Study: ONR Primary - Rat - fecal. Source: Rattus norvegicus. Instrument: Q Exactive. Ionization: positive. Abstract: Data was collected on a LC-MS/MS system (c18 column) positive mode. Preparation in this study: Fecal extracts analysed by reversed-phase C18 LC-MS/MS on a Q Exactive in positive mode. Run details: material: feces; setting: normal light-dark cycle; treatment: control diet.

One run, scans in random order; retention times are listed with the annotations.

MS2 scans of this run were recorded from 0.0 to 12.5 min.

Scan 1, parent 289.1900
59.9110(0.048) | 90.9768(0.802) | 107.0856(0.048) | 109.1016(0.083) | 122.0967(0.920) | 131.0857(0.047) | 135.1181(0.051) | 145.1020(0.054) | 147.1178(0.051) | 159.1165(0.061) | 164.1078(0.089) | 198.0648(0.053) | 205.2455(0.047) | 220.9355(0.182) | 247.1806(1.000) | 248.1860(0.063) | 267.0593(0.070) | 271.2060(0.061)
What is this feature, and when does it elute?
The ion is C17H25N2O2+. (p = 0.97). RT = 247 s.
Peak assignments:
  247.1806 C15H23N2O+ loss of C2H2O
  164.1078 C10H14NO+ loss of C7H11NO
  159.1165 C12H15+ loss of C5H10N2O2
  147.1178 C11H15+ loss of C6H10N2O2
  145.1020 C11H13+ loss of C6H12N2O2
  131.0857 C10H11+ loss of C7H14N2O2
  122.0967 C8H12N+ loss of C9H13NO2
  109.1016 C8H13+ loss of C9H12N2O2
  107.0856 C8H11+ loss of C9H14N2O2

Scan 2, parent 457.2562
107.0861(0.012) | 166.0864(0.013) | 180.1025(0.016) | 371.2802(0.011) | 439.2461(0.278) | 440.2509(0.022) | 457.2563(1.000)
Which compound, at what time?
C25H38NaO6+; most likely C25H38O6 as [M+Na]+. No structure assigned. Class: Prenol lipids. (p = 0.90). RT = 250 s.
Peak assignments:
  457.2563 precursor
  439.2461 C25H36NaO5+ loss of H2O
  107.0861 C8H11+

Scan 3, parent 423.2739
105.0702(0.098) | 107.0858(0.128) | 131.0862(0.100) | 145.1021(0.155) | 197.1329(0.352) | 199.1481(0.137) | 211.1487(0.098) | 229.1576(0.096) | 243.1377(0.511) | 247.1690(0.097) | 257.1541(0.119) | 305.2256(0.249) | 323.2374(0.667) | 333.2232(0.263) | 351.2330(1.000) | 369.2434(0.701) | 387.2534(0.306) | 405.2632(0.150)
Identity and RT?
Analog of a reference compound (CCC(CO)OC(=O)CCC(C)C1CCC2C3C(=O)CC4CC(O)CCC4(C)C3CC(=O)C12C); mass difference -54.0470, -C4H6. So [M+H]+ of C24H38O6. The link is tentative. RT = 240 s.
Peak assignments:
  405.2632 C24H37O5+ loss of H2O
  387.2534 C24H35O4+ loss of 2 H2O
  369.2434 C24H33O3+ loss of 3 H2O
  351.2330 C24H31O2+ loss of H8O4
  323.2374 C23H31O+ loss of CH8O5
  305.2256 C23H29+ loss of CH10O6
  211.1487 C16H19+
  199.1481 C15H19+
  197.1329 C15H17+
  145.1021 C11H13+
  131.0862 C10H11+
  107.0858 C8H11+
  105.0702 C8H9+

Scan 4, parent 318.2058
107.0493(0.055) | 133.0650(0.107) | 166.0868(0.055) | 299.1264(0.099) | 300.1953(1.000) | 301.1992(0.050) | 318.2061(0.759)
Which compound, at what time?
The ion is C19H28NO3+. (p = 1.00). RT = 195 s.
Peak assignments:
  318.2061 precursor
  300.1953 C19H26NO2+ loss of H2O
  166.0868 C9H12NO2+ loss of C10H16O
  133.0650 C9H9O+ loss of C10H19NO2
  107.0493 C7H7O+

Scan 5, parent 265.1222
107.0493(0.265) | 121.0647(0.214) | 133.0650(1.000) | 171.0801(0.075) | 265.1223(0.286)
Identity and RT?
The ion is C18H17O2+. (p = 1.00). RT = 205 s.
Peak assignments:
  265.1223 precursor
  171.0801 C12H11O+ loss of C6H6O
  133.0650 C9H9O+ loss of C9H8O
  121.0647 C8H9O+ loss of C10H8O
  107.0493 C7H7O+ loss of C11H10O

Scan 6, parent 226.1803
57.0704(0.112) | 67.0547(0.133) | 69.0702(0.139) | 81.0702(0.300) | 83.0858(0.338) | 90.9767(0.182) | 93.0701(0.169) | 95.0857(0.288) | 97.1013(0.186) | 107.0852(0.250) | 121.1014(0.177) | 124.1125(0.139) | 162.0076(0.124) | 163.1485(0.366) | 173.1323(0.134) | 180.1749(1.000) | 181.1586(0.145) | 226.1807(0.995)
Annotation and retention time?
The ion is C13H24NO2+. (p = 1.00). RT = 261 s.
Peak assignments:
  226.1807 precursor
  181.1586 C12H21O+ loss of CH3NO
  180.1749 C12H22N+ loss of CH2O2
  173.1323 C13H17+ loss of 2 H2O + NH3
  163.1485 C12H19+ loss of CH5NO2
  124.1125 C8H14N+ loss of C5H10O2
  121.1014 C9H13+ loss of C4H11NO2
  107.0852 C8H11+ loss of C5H13NO2
  97.1013 C7H13+ loss of C6H11NO2
  95.0857 C7H11+ loss of C6H13NO2
  93.0701 C7H9+ loss of C6H15NO2
  83.0858 C6H11+ loss of C7H13NO2
  81.0702 C6H9+ loss of C7H15NO2
  69.0702 C5H9+ loss of C8H15NO2
  67.0547 C5H7+ loss of C8H17NO2
  57.0704 C4H9+ loss of C9H15NO2

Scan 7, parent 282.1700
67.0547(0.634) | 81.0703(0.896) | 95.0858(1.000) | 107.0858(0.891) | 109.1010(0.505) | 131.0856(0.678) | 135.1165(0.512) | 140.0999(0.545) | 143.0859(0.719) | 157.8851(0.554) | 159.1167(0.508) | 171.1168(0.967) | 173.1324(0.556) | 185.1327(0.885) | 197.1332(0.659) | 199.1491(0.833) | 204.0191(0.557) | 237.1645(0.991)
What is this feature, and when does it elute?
The ion is C15H24NO4+. (p = 0.95). RT = 241 s.
Peak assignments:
  185.1327 C14H17+ loss of CH7NO4
  173.1324 C13H17+ loss of C2H7NO4
  171.1168 C13H15+ loss of C2H9NO4
  159.1167 C12H15+ loss of C3H9NO4
  143.0859 C11H11+ loss of C4H13NO4
  135.1165 C10H15+ loss of C5H9NO4
  131.0856 C10H11+ loss of C5H13NO4
  109.1010 C8H13+ loss of C7H11NO4
  107.0858 C8H11+ loss of C7H13NO4
  95.0858 C7H11+ loss of C8H13NO4
  81.0703 C6H9+
  67.0547 C5H7+
